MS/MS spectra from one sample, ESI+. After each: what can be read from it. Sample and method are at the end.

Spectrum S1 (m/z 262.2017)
99.0464 7
109.1015 19 C8H13+
110.1063 4
123.0809 5 C8H11O+
127.1110 19 C8H15O+
149.1305 5
151.1116 10 C10H15O+
153.0914 4
167.1434 6 C11H19O+ (loss of C2H9NO3)
169.1202 4
173.1336 4 C13H17+ (loss of H11NO4)
191.1440 10 C13H19O+ (loss of H9NO3)
197.0469 4
197.1206 7
209.1541 26 C13H21O2+ (loss of 2 H2O + NH3)
210.1569 5
227.1300 12
227.1649 100 C13H23O3+ (loss of H2O + NH3)
228.1680 12
245.1369 12
246.1402 4
255.1448 4
Call: Ion C13H28NO4+, likely [M+NH4]+ of C13H24O4; structure open. Estimated probability 0.96. Observed at 3.0 min.

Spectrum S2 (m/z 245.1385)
87.0470 5
90.9424 4
97.1006 16 C7H13+
101.0662 5
104.0683 3
107.0868 3 C8H11+
109.1006 5 C8H13+
125.0960 35 C8H13O+
126.0989 4
135.0777 4
153.0918 5 C9H13O2+ (loss of C3H8O3)
171.1019 22 C9H15O3+ (loss of C3H6O2)
172.1004 7
189.1112 14 C9H17O4+ (loss of C3H4O)
193.1231 5
209.1575 5
211.1322 4
221.1166 4
227.1272 18 C12H19O4+ (loss of H2O)
228.1320 6
241.0810 4
245.1388 100 C12H21O5+ precursor
Call: Ion formula C12H21O5+; adduct and structure open. Estimated probability 0.96. Observed at 3.0 min.

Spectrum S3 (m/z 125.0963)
79.0546 4 C6H7+ (loss of C2H6O)
81.0699 4 C6H9+ (loss of C2H4O)
82.0764 1
83.0846 3 C6H11+ (loss of C2H2O)
84.9562 3
97.1020 18 C7H13+ (loss of CO)
98.1068 3
102.9707 3
104.0387 3
105.0755 2
105.1285 1
107.0848 11 C8H11+ (loss of H2O)
114.0218 2
125.0961 100 C8H13O+ precursor
Call: Ion formula C8H13O+; adduct and structure open. Estimated probability 1.00. Observed at 3.2 min.
Chance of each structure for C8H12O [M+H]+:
- 2,5,5-trimethylcyclopent-2-en-1-one, CC1=CCC(C)(C)C1=O: 0.04
- 2,3-Dimethyl-2-cyclohexen-1-one, CC1=C(C)C(=O)CCC1: 0.04
- 3,5-dimethylhexa-2,4-dienal, CC(C)=CC(C)=CC=O: 0.03
- CC1=C(C=O)C(C)CC1 (in silico): 0.03
- not listed: 0.86

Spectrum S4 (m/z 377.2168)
97.0649 4
97.0985 4
107.0853 4 C8H11+
125.0960 13 C8H13O+
151.1179 3
153.0877 6
167.0671 4
171.1009 63 C9H15O3+
172.1062 4
181.0450 3
183.1107 4
189.1119 100 C9H17O4+
190.1208 7
227.0586 6
233.1519 3
245.0749 4
272.1088 3
292.1696 4
323.2086 3
361.2088 4
362.2219 4
375.1707 5
Call: Ion formula C18H33O8+; adduct and structure open. Estimated probability 0.94. Observed at 3.2 min.

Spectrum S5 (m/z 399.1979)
111.0793 12
124.0808 9
141.0964 9
151.0422 8
181.1216 9
195.0036 8
209.0808 14 C11H13O4+
211.0956 100
212.0978 11
213.0726 8 C8H14NaO5+
221.1153 9 C11H18NaO3+
222.1080 8
239.0724 10
263.0739 10
265.1441 8 C15H21O4+
298.1401 9
307.1422 15
381.1816 9
383.2070 11
397.1439 10
397.1794 12
397.2199 14
Call: Ion formula C18H32NaO8+; adduct and structure open. This ion alone may not settle the call. Estimated probability 0.92. Observed at 3.2 min.

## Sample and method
Source: Homo sapiens
Mass spectrometer: maXis (Bruker Daltonics maXis series)
Preparation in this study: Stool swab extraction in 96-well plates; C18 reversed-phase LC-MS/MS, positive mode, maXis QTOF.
Study design: Human stool samples were profiled to compare high and low biomass swab and extraction approaches by LC-MS/MS. Runs include a dilution series of a stool sample and plate-based swab extractions.
Material: human stool
Project: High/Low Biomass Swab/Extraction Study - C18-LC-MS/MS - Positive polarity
Keywords: HighBiomass, LowBiomass
